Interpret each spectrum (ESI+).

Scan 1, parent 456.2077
strong (>30%): 230.1387 [C11H20NO4+] 258.1351 [C12H20NO5+ loss of C6H14O7] 276.1454 [C12H22NO6+ loss of C6H12O6]
medium (5-30%): 86.0960 [C5H12N+] 120.0796 127.0390 [C6H7O3+] 132.1026 [C6H14NO2+] 144.1027 [C7H14NO2+] 198.0926 [C13H12NO+] 210.1130 [C11H16NO3+] 212.1289 [C11H18NO3+] 225.0874 248.1481 259.1387 264.1220 271.1055 277.1491 372.1575 373.1615 402.1675 420.1818 438.1955 [C18H32NO11+ loss of H2O]
Result: Likely formula C18H33NO12 ([M+H]+, ion C18H34NO12+). tR 26 s.
Ranked candidates for C18H33NO12 [M+H]+: CC(C)CC(NCC1(O)OCC(O)C(OC2OC(CO)C(O)C(O)C2O)C1O)C(=O)O 0.22; CC(C)CC(NCC1(O)OC(CO)C(OC2OC(CO)C(O)C(O)C2O)C1O)C(=O)O 0.13; none of these 0.65

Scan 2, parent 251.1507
strong (>30%): 110.0714 [C5H8N3+ loss of C7H11NO2] 195.1131 [C10H15N2O2+ loss of C2H4N2]
medium (5-30%): 82.0542 83.0617 86.0963 [C5H12N+ loss of C7H7N3O2] 93.0436 95.0596 [C5H7N2+ loss of C7H12N2O2] 98.0620 121.0640 125.0719 [C6H9N2O+ loss of C6H10N2O] 166.0626 167.1178 [C9H15N2O+ loss of C3H4N2O] 178.1340 [C10H16N3+ loss of C2H3NO2] 223.1555 [C11H19N4O+ loss of CO] 251.1519 [precursor]
weak (<5%): 85.0276 111.0787 136.0753 [C8H10NO+ loss of C4H9N3O] 179.1341 191.0257 205.1464 206.1259
Result: Tentative composition C12H19N4O2+. tR 27 s.

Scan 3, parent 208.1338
strong (>30%): 103.0543 [C8H7+ loss of C4H11NO2] 121.0652 [C8H9O+ loss of C4H9NO]
medium (5-30%): 77.0388 [C6H5+ loss of C6H13NO2] 91.0547 [C7H7+ loss of C5H11NO2] 93.0696 [C7H9+ loss of C5H9NO2] 95.0491 [C6H7O+ loss of C6H11NO] 105.0430 122.0688 149.0606
weak (<5%): 104.0575 142.1232
Result: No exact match. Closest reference: N-Methyltyramine, CNCCc1ccc(O)cc1 ([M+H]+ 152.1070), shifted by +56.0262 (+C3H4O). Ion C12H18NO2+, neutral C12H17NO2. tR 28 s.

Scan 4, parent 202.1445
strong (>30%): 156.1387 [C9H18NO+ loss of CH2O2]
medium (5-30%): 70.0643 [C4H8N+ loss of C6H12O3] 84.0813 85.0887 86.0960 [C5H12N+ loss of C5H8O3] 87.0685 96.0809 [C6H10N+ loss of C4H10O3] 100.0757 114.0920 [C6H12NO+ loss of C4H8O2] 128.1440 138.1283 [C9H16N+ loss of CH2O2 + H2O] 157.1424
weak (<5%): 82.0669 88.0755 [C4H10NO+ loss of C6H10O2] 98.0965 [C6H12N+ loss of C4H8O3] 109.0886 121.1018 125.0588 127.0078 136.1129 156.0943
Result: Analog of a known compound (CC(C)CC(NCCCCCC(=O)O)C(=O)O); mass difference -44.0262, -C2H4O. That gives C10H19NO3 ([M+H]+). The formula is firmer than the structure. tR 30 s.

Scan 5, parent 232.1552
strong (>30%): 85.0284 [C4H5O2+ loss of C7H17NO2]
medium (5-30%): 74.0609 [C3H8NO+ loss of C8H14O3] 84.0812 [C5H10N+ loss of C6H12O4] 86.0974 [C5H12N+ loss of C6H10O4] 116.0711 [C5H10NO2+ loss of C6H12O2] 144.1026 [C7H14NO2+ loss of C4H8O2] 173.0804 [C8H13O4+ loss of C3H9N] 215.0239 232.1538 [precursor]
weak (<5%): 105.0336 [C7H5O+ loss of C4H17NO3] 110.0730 129.1017 132.1060 179.0033 197.0170
Result: acylcarnitine; CAR 4:0; C11H21NO4; [M+H]+. tR 40 s.

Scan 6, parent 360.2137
strong (>30%): 86.0964 [C5H12N+] 163.0758 [C10H11O2+ loss of C6H19N3O4] 185.1660 [C10H21N2O+ loss of C6H9NO5]
medium (5-30%): 72.0805 [C4H10N+] 87.0996 105.0333 [C7H5O+] 130.0482 148.0611 [C5H10NO4+] 186.1676 213.1606 [C11H21N2O2+ loss of C5H9NO4] 261.1446 [C11H21N2O5+ loss of C5H9NO]
weak (<5%): 84.0424 128.1068 [C7H14NO+] 164.0820 197.1299 [C10H17N2O2+ loss of C6H13NO4] 262.1501
Result: Likely formula C16H29N3O6 ([M+H]+, ion C16H30N3O6+). tR 41 s.
Ranked candidates for C16H29N3O6 [M+H]+: Val-Leu-Glu, CC(C)CC(NC(=O)C(N)C(C)C)C(=O)NC(CCC(=O)O)C(=O)O 0.12; none of these 0.88

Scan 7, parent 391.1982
strong (>30%): 84.0809 [C5H10N+] 130.0858 [C6H12NO2+] 175.0872 [C10H11N2O+] 203.0817 [C11H11N2O2+ loss of C8H16N2O3] 245.0927 [C13H13N2O3+ loss of C6H14N2O2] 391.1988 [precursor]
medium (5-30%): 91.0538 [C7H7+] 129.1027 [C6H13N2O+] 130.0656 [C9H8N+] 147.1133 [C6H15N2O2+] 157.0772 [C10H9N2+] 176.0913 204.0858 246.0958
weak (<5%): 147.0920 [C9H11N2+] 148.1159 158.0607 162.0912 [C10H12NO+] 173.1291 217.0969 221.0901 233.0777
Result: Likely formula C19H26N4O5 ([M+H]+, ion C19H27N4O5+). Class: Carboxylic acids and derivatives. tR 45 s.
Ranked candidates for C19H26N4O5 [M+H]+: NCCCCC(NC(=O)CC1NC(=O)C(Cc2ccccc2)NC1=O)C(=O)O (in silico) 0.19; none of these 0.81

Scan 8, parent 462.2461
strong (>30%): 230.1390 [C11H20NO4+]
medium (5-30%): 86.0961 [C5H12N+] 164.1072 [C10H14NO+] 187.1080 [C8H15N2O3+] 194.1181 [C11H16NO2+] 201.1250 212.1298 231.0632 231.1416 248.1499 [C11H22NO5+] 309.1830 [C16H25N2O4+ loss of C4H11NO5] 313.1385 [C14H21N2O6+ loss of C6H15NO3] 378.2038 [C19H28N3O5+ loss of CH8O4] 379.2009 408.2139 [C20H30N3O6+ loss of 3 H2O] 426.2217 [C20H32N3O7+ loss of 2 H2O] 427.2283 444.2346 [C20H34N3O8+ loss of H2O]
weak (<5%): 213.1336 255.1336 261.1616 462.2440 [precursor]
Result: Likely formula C20H35N3O9 ([M+H]+, ion C20H36N3O9+). tR 50 s.
Ranked candidates for C20H35N3O9 [M+H]+: CCC(C)C(NCC(=O)C(O)C(O)C(O)CO)C(=O)N1CCCC1C(=O)NC(C)C(=O)O (in silico) 0.09; CC(C)CC(NCC(=O)C(O)C(O)C(O)CO)C(=O)N1CCCC1C(=O)NC(C)C(=O)O (in silico) 0.09; none of these 0.82

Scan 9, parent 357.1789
strong (>30%): 105.0334 [C7H5O+] 141.1027 [C7H13N2O+] 163.0760 [C10H11O2+ loss of C5H14N4O4] 169.0986 211.1081 [C10H15N2O3+ loss of C5H10N2O3]
medium (5-30%): 84.0439 [C4H6NO+] 84.0820 85.0385 86.0961 [C5H12N+] 98.0940 102.0541 113.0338 [C4H5N2O2+] 113.1078 [C6H13N2+] 128.1068 [C7H14NO+] 129.1033 [C6H13N2O+] 130.0500 [C5H8NO3+] 144.1016 [C7H14NO2+] 147.0766 [C5H11N2O3+] 187.1087 [C8H15N2O3+ loss of C7H10N2O3] 212.1009 217.1198 [C9H17N2O4+ loss of C6H8N2O2] 228.1342 [C10H18N3O3+ loss of C5H7NO3]
Result: Likely formula C15H24N4O6 ([M+H]+, ion C15H25N4O6+). Class: Carboxylic acids and derivatives. tR 52 s.
Ranked candidates for C15H24N4O6 [M+H]+: CC(C)CC1NC(=O)C(CC(=O)NC(CCC(N)=O)C(=O)O)NC1=O (in silico) 0.15; none of these 0.85

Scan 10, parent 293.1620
strong (>30%): 219.1606 [C12H19N4+ loss of C2H2O3]
medium (5-30%): 83.0614 [C4H7N2+] 95.0592 107.0610 [C6H7N2+ loss of C8H14N2O3] 110.0710 [C5H8N3+ loss of C9H13NO3] 124.0877 [C6H10N3+ loss of C8H11NO3] 125.1077 [C7H13N2+ loss of C7H8N2O3] 126.1168 134.0721 [C7H8N3+ loss of C7H13NO3] 136.0497 136.0863 [C7H10N3+ loss of C7H11NO3] 137.1083 [C8H13N2+ loss of C6H8N2O3] 139.1247 149.0829 [C7H9N4+ loss of C7H12O3] 171.0860 180.0928 202.1353 [C12H16N3+ loss of C2H5NO3] 217.0763 220.1634 221.1769 [C12H21N4+ loss of C2O3] 247.1562 [C13H19N4O+ loss of CH2O2] 293.1619 [precursor]
Result: The ion is C14H21N4O3+. Class: Carboxylic acids and derivatives. tR 59 s.
Ranked candidates for C14H20N4O3 [M+H]+: CC(C)CC1NC=CN(C(Cc2cnc[nH]2)C(=O)O)C1=O (in silico) 0.10; none of these 0.90

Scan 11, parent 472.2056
strong (>30%): 133.0606 [C4H9N2O3+] 185.0569 [C7H9N2O4+] 197.1285 [C10H17N2O2+] 231.0599 248.0889 [C8H14N3O6+]
medium (5-30%): 86.0964 [C5H12N+] 129.0656 [C5H9N2O2+] 158.0429 [C4H6N4O3+•] 198.1340 202.0830 [C7H12N3O4+] 203.0651 212.0668 [C8H10N3O4+] 213.0494 225.1213 230.0781 [C8H12N3O5+] 232.0621 237.0804 249.0887 [C12H13N2O4+] 260.1064 297.1870 315.1150 [C8H19N4O9+ loss of C11H11N] 337.1038 [C15H17N2O7+ loss of C4H13N3O2]
Result: Likely formula C19H29N5O9 ([M+H]+, ion C19H30N5O9+). tR 64 s.

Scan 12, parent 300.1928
strong (>30%): 187.1076 [C8H15N2O3+ loss of C6H11NO]
medium (5-30%): 70.0654 [C4H8N+] 86.0965 [C5H12N+] 110.0973 [C7H12N+ loss of C7H14N2O4] 127.1215 128.1078 [C7H14NO+ loss of C7H12N2O3] 129.1021 [C6H13N2O+ loss of C8H13NO3] 156.1410
Result: Likely formula C14H25N3O4 ([M+H]+, ion C14H26N3O4+). tR 100 s.

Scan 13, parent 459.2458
strong (>30%): 215.1397 [C10H19N2O3+] 217.1196 [C9H17N2O4+]
medium (5-30%): 70.0655 [C4H8N+] 86.0963 [C5H12N+] 136.0766 [C8H10NO+] 197.1286 [C10H17N2O2+] 214.0859 [C13H12NO2+] 216.1442 218.1241 280.1196 [C14H18NO5+ loss of C6H17N3O3] 373.1771 403.1849 [C16H27N4O8+ loss of C4H8] 421.1985
weak (<5%): 102.0543 121.0646 138.0566 199.1067 210.1122 218.0793 262.1082 295.1688 374.1822
Result: Likely formula C20H34N4O8 ([M+H]+, ion C20H35N4O8+). tR 105 s.
Ranked candidates for C20H34N4O8 [M+H]+: CCC(C)C(NC(=O)C(N)CCC(=O)O)C(=O)N1CCCC1C(=O)NC(C(=O)O)C(C)O (in silico) 0.12; none of these 0.88

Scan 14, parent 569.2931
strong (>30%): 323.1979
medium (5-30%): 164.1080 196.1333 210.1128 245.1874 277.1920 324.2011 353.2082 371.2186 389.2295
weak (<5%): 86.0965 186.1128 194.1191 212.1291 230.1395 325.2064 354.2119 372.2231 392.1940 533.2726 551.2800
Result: No confident match or formula. tR 137 s.

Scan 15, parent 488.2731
strong (>30%): 86.0970 [C5H12N+] 130.0504 [C5H8NO3+] 147.0768 [C5H11N2O3+] 201.1235 [C9H17N2O3+] 229.1190 [C10H17N2O4+]
medium (5-30%): 70.0666 84.0457 116.0719 129.1020 [C6H13N2O+] 149.0567 [C4H9N2O4+] 180.1018 [C10H14NO2+] 210.0752 211.1098 [C13H13N3+•] 217.1214 230.1255 [C8H16N5O3+] 260.1604 [C11H22N3O4+] 279.1346 [C14H19N2O4+] 283.1553 [C15H23O5+] 309.1467 [C15H21N2O5+ loss of C6H17N3O3] 342.2019 [C16H28N3O5+ loss of C5H10N2O3] 375.1847 488.2709 [precursor]
Result: Likely formula C21H37N5O8 ([M+H]+, ion C21H38N5O8+). Class: Polypeptides. tR 139 s.

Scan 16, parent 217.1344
strong (>30%): 97.0757 [C5H9N2+ loss of C8H8O] 121.0654 [C8H9O+ loss of C5H8N2]
medium (5-30%): 91.0545 [C7H7+ loss of C6H10N2O] 93.0700 [C7H9+ loss of C6H8N2O] 95.0495 [C6H7O+ loss of C7H10N2] 103.0540 [C8H7+ loss of C5H10N2O] 105.0356 122.0676 197.0137 215.0238 217.1333 [precursor]
weak (<5%): 77.0398 94.0736 104.0575 179.0001
Result: The ion is C13H17N2O+. tR 145 s.

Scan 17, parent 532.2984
strong (>30%): 86.0962 [C5H12N+] 131.1183 [C6H15N2O+] 187.1437 [C9H19N2O2+] 203.1399 [C9H19N2O3+] 217.0824 [C8H13N2O5+] 229.1204 [C13H15N3O+•] 284.1605 [C13H22N3O4+] 312.1566 [C14H22N3O5+] 330.1676 [C14H24N3O6+] 415.2558 [C19H35N4O6+ loss of C4H7NO3] 532.2999 [precursor]
medium (5-30%): 171.0763 [C7H11N2O3+] 189.0881 [C7H13N2O4+] 199.0724 [C8H11N2O4+] 200.0555 [C8H10NO5+] 215.1383 267.1345 [C13H19N2O4+] 286.1431 302.1725 [C13H24N3O5+] 313.1557 331.1701 397.2482
Result: Likely formula C23H41N5O9 ([M+H]+, ion C23H42N5O9+). tR 151 s.

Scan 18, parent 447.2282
strong (>30%): 86.0959 [C5H12N+] 127.0869 [C6H11N2O+] 191.0851 219.0809 240.1706 [C12H22N3O2+] 268.1662 [C13H22N3O3+ loss of C6H13NO3S] 332.1635 [C14H26N3O4S+ loss of C5H9NO2]
medium (5-30%): 99.0554 [C4H7N2O+] 116.0711 [C5H10NO2+] 130.0323 [C5H8NOS+] 155.0818 [C7H11N2O2+] 187.1079 [C8H15N2O3+] 192.0892 194.1290 [C10H16N3O+] 222.1613 [C12H20N3O+] 229.1571 240.1375 241.1404 250.1577 [C10H24N3O2S+ loss of C9H11NO4] 269.1673 304.1739 [C18H26NOS+ loss of CH9N3O5] 333.1624 [C18H25N2O2S+ loss of CH10N2O4]
Result: Likely formula C19H34N4O6S ([M+H]+, ion C19H35N4O6S+). tR 153 s.

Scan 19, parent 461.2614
strong (>30%): 86.0967 [C5H12N+] 116.0699 171.0771 [C7H11N2O3+] 189.0887 203.1031 [C8H15N2O4+] 217.0837 [C11H11N3O2+•] 229.1197 [C10H17N2O4+] 231.0994 [C12H13N3O2+•] 257.1508 [C12H21N2O4+] 330.1680 348.1787
medium (5-30%): 132.1019 [C6H14NO2+] 140.0716 [C7H10NO2+] 185.0928 [C8H13N2O3+] 207.1142 [C11H15N2O2+] 215.1439 [C15H19O+] 233.1487 [C10H21N2O4+] 251.1247 [C9H19N2O6+] 284.1644 [C18H22NO2+ loss of C2H15N3O6] 312.1577 313.1401 [C14H21N2O6+ loss of C6H16N2O2] 461.2564 [precursor]
Result: Likely formula C20H36N4O8 ([M+H]+, ion C20H37N4O8+). Class: Polypeptides. tR 155 s.

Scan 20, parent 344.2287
strong (>30%): 89.0599 [C4H9O2+] 105.0338 [C7H5O+] 133.0862 [C6H13O3+] 163.0768
medium (5-30%): 86.0941 87.0451 [C4H7O2+] 164.0789 177.1122 [C8H17O4+ loss of C6H17NO4] 186.1488 [C10H20NO2+ loss of C4H14O6] 327.2013 [C14H31O8+ loss of NH3]
weak (<5%): 90.0625 106.0376 111.0788 134.0859 149.0618 165.0793 168.0662 217.0767 239.1505 279.0942 283.1761 342.1928
Result: The ion is C14H34NO8+. Class: Organooxygen compounds. tR 157 s.

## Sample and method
Species: Homo sapiens
Acquired on: maXis
Preparation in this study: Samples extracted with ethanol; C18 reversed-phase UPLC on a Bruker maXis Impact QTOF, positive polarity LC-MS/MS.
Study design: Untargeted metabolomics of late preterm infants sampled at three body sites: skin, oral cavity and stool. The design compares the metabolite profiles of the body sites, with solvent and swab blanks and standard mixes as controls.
Method: C18 RP-UPLC maXis Impact positive mode
Clinical group: healthy late preterm infant
Material: feces
